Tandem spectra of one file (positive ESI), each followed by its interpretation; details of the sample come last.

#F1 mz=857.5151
283.020 100 C6H13NaO9P+
284.025 6
575.509 15 C37H67O4+
576.510 11
597.488 7
598.490 4
857.518 32 C43H79NaO13P+ (precursor)
Interpretation: C43H79NaO13P+; most likely C43H79O13P as [M+Na]+. No structure assigned. Class: Glycerophospholipids. Elutes at 532 s.

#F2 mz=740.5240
184.074 89 C5H15NO4P+
185.077 4
263.238 10 C18H31O+
306.279 11 C20H36NO+
307.283 6
337.270 5
597.497 4
599.505 100 C39H67O4+
600.510 49
601.507 8
603.531 8
629.483 5
643.449 5
645.465 4 C39H66O5P+
647.482 8 C39H68O5P+
Interpretation: Composition C41H75NO8P+; not identified further. Class: Glycerophospholipids. Elutes at 523 s.

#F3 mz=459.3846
135.119 19
147.117 10 C11H15+
161.134 20 C12H17+
163.150 13 C12H19+
173.133 12 C13H17+
177.165 13 C13H21+
187.148 12
189.165 18 C14H21+
190.170 11
201.165 16 C15H21+
203.180 22 C15H23+
207.176 24 C14H23O+
215.181 26 C16H23+
217.197 11 C16H25+
219.176 9 C15H23O+
331.262 32
332.270 10
345.280 23 C23H37O2+
346.281 10
423.357 15
441.373 100 C30H49O2+
442.377 35
Interpretation: C30H51O3+; most likely C30H50O3 as [M+H]+. No structure assigned. Elutes at 459 s.

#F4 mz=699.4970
95.087 8 C7H11+
107.087 5 C8H11+
109.103 5
121.102 5 C9H13+
123.116 4
135.117 6 C10H15+
149.133 4 C11H17+
183.041 9
239.236 4
261.224 8 C18H29O+
263.239 5 C18H31O+
313.276 12 C19H37O3+
317.246 6
335.257 6
337.275 6 C21H37O3+
573.489 100 C37H65O4+
574.492 41
575.499 16
576.507 5
599.501 25
600.509 15
601.517 6
Interpretation: C39H72O8P+; most likely C39H71O8P as [M+H]+. No structure assigned. Class: Glycerophospholipids. Elutes at 596 s.
Chance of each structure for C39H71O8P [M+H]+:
  0.30 CCC=CCC=CCC=CCCCCCCCC(=O)OC(COC(=O)CCCCCCCCCCCCCCC)COP(=O)(O)OCC
  0.04 CCC=CCC=CCC=CCCCCCCCC(=O)OCC(COP(=O)(O)OCC)OC(=O)CCCCCCCCCCCCCCC (in silico)
  0.66 something else

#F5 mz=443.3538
95.087 4 C7H11+
107.086 5 C8H11+
121.103 6
135.118 11 C10H15+
149.134 5 C11H17+
175.150 12 C13H19+
177.166 14
187.149 4 C14H19+
189.164 11
217.161 18 C15H21O+
231.176 35 C16H23O+
232.178 6
235.171 7 C15H23O2+
271.208 19 C19H27O+
285.223 5 C20H29O+
289.219 6 C19H29O2+
407.333 18 C29H43O+
408.333 4
425.342 35 C29H45O2+
426.346 12
427.357 6
443.353 100 C29H47O3+ (precursor)
Interpretation: Composition C29H47O3+; not identified further. Elutes at 437 s.

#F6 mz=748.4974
148.999 100
150.002 8
167.007 12
184.075 62 C5H15NO4P+
185.078 8
245.223 5
263.236 7
467.256 14 C25H40O6P+
576.510 6
599.505 27 C39H67O4+
600.511 14
603.528 6
604.538 5
619.478 5 C41H63O4+
621.486 71
622.489 31
623.493 5
709.376 6
710.386 5
745.553 6
746.853 6
748.496 37 C42H71NO8P+ (precursor)
Interpretation: PC 34:7, C42H70NO8P, [M+H]+; phosphatidylcholine by its class-specific fragments. Elutes at 603 s.

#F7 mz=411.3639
95.087 18 C7H11+
105.071 13
107.087 19
109.102 20 C8H13+
119.086 19 C9H11+
121.102 24 C9H13+
123.118 15 C9H15+
133.102 28 C10H13+
135.118 36 C10H15+
147.118 32 C11H15+
149.133 29 C11H17+
161.134 31 C12H17+
163.149 39 C12H19+
175.149 89 C13H19+
177.165 23 C13H21+
189.166 62 C14H21+
191.180 30 C14H23+
203.181 100 C15H23+
204.184 20
215.181 19 C16H23+
257.228 13
393.354 15 C29H45+
Interpretation: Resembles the [M+H-H2O]+ spectrum of Oleanolic acid (CC1(C)CCC2(C(=O)O)CCC3(C)C(=CCC4C5(C)CCC(O)C(C)(C)C5CCC43C)C2C1, m/z 439.3571); the precursor differs by -CO. Ion formula C29H47O+. The formula is firmer than the structure. Elutes at 524 s.

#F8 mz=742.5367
87.047 10
123.117 9 C9H15+
137.131 7
148.999 42
183.041 10
184.074 87 C5H15NO4P+
263.239 11 C18H31O+
304.265 7 C20H34NO+
306.282 100 C20H36NO+
307.288 18
337.273 15
467.260 9
475.291 8
575.503 24
576.505 8
599.505 95 C39H67O4+
600.502 37 C38H66NO4+
601.521 90 C39H69O4+
602.522 44
603.536 21 C39H71O4+
619.476 11
621.490 36 C34H70O7P+
Interpretation: Composition C41H77NO8P+; not identified further. Class: Glycerophospholipids. Elutes at 619 s.

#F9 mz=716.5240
95.087 5 C7H11+
148.998 11
239.239 8 C16H31O+
263.236 4
306.282 5 C20H36NO+
313.278 7
337.273 5
573.490 28 C37H65O4+
574.495 13
575.506 100 C37H67O4+
576.509 34
577.513 7
595.470 12
599.502 14
600.507 5
621.491 9
Interpretation: PE 34:2, C39H74NO8P, [M+H]+; phosphatidylethanolamine by its class-specific fragments. Sum composition; the individual chains are not resolved. Elutes at 614 s.

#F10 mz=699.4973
109.099 6
121.103 4
123.120 8
133.102 5 C10H13+
135.117 5 C10H15+
147.120 4
153.123 4
183.045 11 C12H7O2+
239.237 5 C16H31O+
261.224 8 C18H29O+
313.276 15 C19H37O3+
335.263 7
573.489 100 C37H65O4+
574.491 56
575.494 13
576.499 4
601.518 5
Interpretation: C39H72O8P+; most likely C39H71O8P as [M+H]+. No structure assigned. Class: Glycerophospholipids. Elutes at 551 s.
Chance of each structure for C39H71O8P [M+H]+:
  0.30 CCC=CCC=CCC=CCCCCCCCC(=O)OC(COC(=O)CCCCCCCCCCCCCCC)COP(=O)(O)OCC
  0.04 CCC=CCC=CCC=CCCCCCCCC(=O)OCC(COP(=O)(O)OCC)OC(=O)CCCCCCCCCCCCCCC (in silico)
  0.66 something else

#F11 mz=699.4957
121.103 5
135.119 5
183.043 10 C5H12O5P+
239.238 6 C16H31O+
261.224 12 C18H29O+
313.276 12 C19H37O3+
317.246 6
335.261 5 C21H35O3+
384.328 5
573.489 100 C37H65O4+
574.492 40
575.498 11
598.493 4
599.507 16 C39H67O4+
600.511 5
601.524 5 C39H69O4+
Interpretation: C39H72O8P+; most likely C39H71O8P as [M+H]+. No structure assigned. Class: Glycerophospholipids. Elutes at 583 s.
Chance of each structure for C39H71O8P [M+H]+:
  0.30 CCC=CCC=CCC=CCCCCCCCC(=O)OC(COC(=O)CCCCCCCCCCCCCCC)COP(=O)(O)OCC
  0.04 CCC=CCC=CCC=CCCCCCCCC(=O)OCC(COP(=O)(O)OCC)OC(=O)CCCCCCCCCCCCCCC (in silico)
  0.66 something else

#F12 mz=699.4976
109.104 4
121.102 4 C9H13+
135.118 5 C10H15+
161.136 5
183.047 7
239.237 7 C16H31O+
261.220 8
313.271 11
317.250 5 C21H33O2+
335.260 6 C21H35O3+
573.491 100 C37H65O4+
574.492 38
575.499 9
599.514 5
Interpretation: C39H72O8P+; most likely C39H71O8P as [M+H]+. No structure assigned. Class: Glycerophospholipids. Elutes at 549 s.
Chance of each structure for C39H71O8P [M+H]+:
  0.30 CCC=CCC=CCC=CCCCCCCCC(=O)OC(COC(=O)CCCCCCCCCCCCCCC)COP(=O)(O)OCC
  0.04 CCC=CCC=CCC=CCCCCCCCC(=O)OCC(COP(=O)(O)OCC)OC(=O)CCCCCCCCCCCCCCC (in silico)
  0.66 something else

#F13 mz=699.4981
95.086 6 C7H11+
121.103 7 C9H13+
135.120 7
149.135 6
155.012 6 C3H8O5P+
183.042 5 C5H12O5P+
239.238 8 C16H31O+
261.221 14 C18H29O+
263.235 7
313.274 12 C19H37O3+
335.257 8
337.280 8
573.490 100 C37H65O4+
574.493 51
575.501 17
576.505 9
577.527 5
598.494 8
599.508 49 C39H67O4+
600.507 19
601.513 10
602.523 7
Interpretation: C39H72O8P+; most likely C39H71O8P as [M+H]+. No structure assigned. Class: Glycerophospholipids. Elutes at 629 s.
Chance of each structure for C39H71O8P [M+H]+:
  0.30 CCC=CCC=CCC=CCCCCCCCC(=O)OC(COC(=O)CCCCCCCCCCCCCCC)COP(=O)(O)OCC
  0.04 CCC=CCC=CCC=CCCCCCCCC(=O)OCC(COP(=O)(O)OCC)OC(=O)CCCCCCCCCCCCCCC (in silico)
  0.66 something else

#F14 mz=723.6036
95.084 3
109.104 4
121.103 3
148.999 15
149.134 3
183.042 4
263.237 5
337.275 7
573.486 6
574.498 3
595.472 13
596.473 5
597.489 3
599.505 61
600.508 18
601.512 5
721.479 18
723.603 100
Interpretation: Not annotated. Elutes at 577 s.

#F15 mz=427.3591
119.086 11 C9H11+
121.104 14
135.118 31 C10H15+
147.117 20 C11H15+
149.133 15 C11H17+
161.135 17
163.151 19
175.150 13 C13H19+
177.165 21 C13H21+
187.147 17
189.165 40 C14H21+
201.166 18 C15H21+
205.160 100 C14H21O+
206.162 23
207.175 57 C14H23O+
215.180 14 C16H23+
219.174 13
255.215 17
269.228 12 C20H29+
391.337 12 C29H43+
409.349 26 C29H45O+
427.360 24 C29H47O2+ (precursor)
Interpretation: Composition C29H47O2+; not identified further. Class: Prenol lipids. Elutes at 468 s.

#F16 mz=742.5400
95.085 4 C7H11+
121.102 4 C9H13+
123.119 7
148.997 12
164.008 10
184.077 9 C12H10NO+
263.239 7 C18H31O+
306.281 10 C20H36NO+
337.275 8 C21H37O3+
576.507 6
598.493 7
599.504 45 C39H67O4+
600.508 15
601.521 100 C39H69O4+
602.525 54
603.538 25 C39H71O4+
604.535 6 C38H70NO4+
621.481 5
696.468 5
739.507 7
Interpretation: Composition C41H77NO8P+; not identified further. Class: Glycerophospholipids. Elutes at 557 s.

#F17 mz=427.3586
107.087 16 C8H11+
121.102 20 C9H13+
133.103 17 C10H13+
135.119 24 C10H15+
147.118 21 C11H15+
149.133 23 C11H17+
161.133 18 C12H17+
163.149 26 C12H19+
175.149 15 C13H19+
177.165 21 C13H21+
187.150 25 C14H19+
189.166 39 C14H21+
193.160 15 C13H21O+
201.166 21 C15H21+
205.160 100 C14H21O+
207.176 43 C14H23O+
215.181 17 C16H23+
255.211 23
269.226 16
391.337 15 C29H43+
409.348 48 C29H45O+
427.359 30 C29H47O2+ (precursor)
Interpretation: Composition C29H47O2+; not identified further. Class: Prenol lipids. Elutes at 475 s.

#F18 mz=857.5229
283.021 100 C6H13NaO9P+
284.025 8
575.506 17
576.507 10
597.490 7
857.516 33 C43H79NaO13P+ (precursor)
Interpretation: C43H79NaO13P+; most likely C43H79O13P as [M+Na]+. No structure assigned. Class: Glycerophospholipids. Elutes at 530 s.

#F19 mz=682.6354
95.088 7
121.101 6 C9H13+
147.116 6
203.054 5
245.227 15 C18H29+
250.254 10 C17H32N+
262.254 52 C18H32N+
263.236 13
263.256 14
280.265 76 C18H34NO+
281.264 17
298.275 42 C18H36NO2+
299.282 9
316.284 7
384.386 12 C24H50NO2+
628.601 6
646.613 30
647.617 16
664.626 100 C42H82NO4+
665.626 52
666.630 6
682.639 15 C42H84NO5+ (precursor)
Interpretation: C42H84NO5+; most likely C42H83NO5 as [M+H]+. No structure assigned. Class: Sphingolipids. Elutes at 609 s.

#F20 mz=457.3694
95.087 3
119.087 3 C9H11+
121.102 2 C9H13+
133.103 2 C10H13+
135.117 6 C10H15+
175.150 7 C13H19+
177.164 7 C13H21+
189.165 8 C14H21+
191.180 3 C14H23+
203.181 8 C15H23+
213.163 3
217.158 2
221.191 4 C15H25O+
231.177 4 C16H23O+
235.171 4 C15H23O2+
249.187 6 C16H25O2+
285.221 4
303.233 6 C20H31O2+
421.349 4 C30H45O+
439.359 16 C30H47O2+
440.363 5
457.369 100 C30H49O3+ (precursor)
Interpretation: C30H49O3+; most likely C30H48O3 as [M+H]+. No structure assigned. Elutes at 444 s.

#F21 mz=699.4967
95.087 6
107.086 4 C8H11+
121.103 7 C9H13+
135.118 5 C10H15+
183.041 9
239.240 10
261.222 11 C18H29O+
263.238 7 C18H31O+
313.276 9 C19H37O3+
335.260 8 C21H35O3+
337.277 5 C21H37O3+
573.490 100 C37H65O4+
574.494 50
575.500 12
576.512 4
599.506 34 C39H67O4+
600.509 11
601.519 10
602.525 5
Interpretation: C39H72O8P+; most likely C39H71O8P as [M+H]+. No structure assigned. Class: Glycerophospholipids. Elutes at 598 s.
Chance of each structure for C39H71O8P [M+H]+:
  0.30 CCC=CCC=CCC=CCCCCCCCC(=O)OC(COC(=O)CCCCCCCCCCCCCCC)COP(=O)(O)OCC
  0.04 CCC=CCC=CCC=CCCCCCCCC(=O)OCC(COP(=O)(O)OCC)OC(=O)CCCCCCCCCCCCCCC (in silico)
  0.66 something else

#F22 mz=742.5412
148.997 9
184.075 100 C5H15NO4P+
185.076 5
263.237 4
304.261 5
306.280 95 C20H36NO+
307.285 21
337.272 11
575.507 5 C37H67O4+
599.503 28
600.502 9 C38H66NO4+
601.519 84 C39H69O4+
602.523 44
603.534 21
621.486 8 C34H70O7P+
Interpretation: Composition C41H77NO8P+; not identified further. Class: Glycerophospholipids. Elutes at 588 s.

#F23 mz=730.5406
95.085 6 C7H11+
253.255 6 C17H33O+
263.236 6
306.282 5 C20H36NO+
337.278 6
575.507 7 C37H67O4+
576.509 4
589.521 100 C38H69O4+
590.523 44
591.528 10
601.510 21
602.514 6
727.471 24
727.975 21
728.473 13
Interpretation: Level 3: PE 35:2 | C40H76NO8P | [M+H]+. Only the total of carbons and double bonds is known. Elutes at 613 s.

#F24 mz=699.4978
95.087 5
135.120 5
147.116 5
183.045 9 C12H7O2+
239.235 10
261.222 6 C18H29O+
313.275 16 C19H37O3+
561.493 4 C36H65O4+
573.488 100 C37H65O4+
574.491 43
575.495 8
599.504 7 C39H67O4+
600.501 5
601.519 5
Interpretation: C39H72O8P+; most likely C39H71O8P as [M+H]+. No structure assigned. Class: Glycerophospholipids. Elutes at 518 s.
Chance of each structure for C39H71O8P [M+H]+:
  0.30 CCC=CCC=CCC=CCCCCCCCC(=O)OC(COC(=O)CCCCCCCCCCCCCCC)COP(=O)(O)OCC
  0.04 CCC=CCC=CCC=CCCCCCCCC(=O)OCC(COP(=O)(O)OCC)OC(=O)CCCCCCCCCCCCCCC (in silico)
  0.66 something else

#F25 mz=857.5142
283.020 100 C6H13NaO9P+
284.022 7
575.503 18 C35H68NaO4+
576.513 14
597.488 9
598.488 6
601.519 4 C37H70NaO4+
857.513 32 C43H79NaO13P+ (precursor)
Interpretation: C43H79NaO13P+; most likely C43H79O13P as [M+Na]+. No structure assigned. Class: Glycerophospholipids. Elutes at 521 s.

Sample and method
Organism listed for the study: Homo sapiens
Instrument: maXis II
Sample metadata: material: orange; food description: Orange fruit
Project: Foodomics - Workshop Dataset
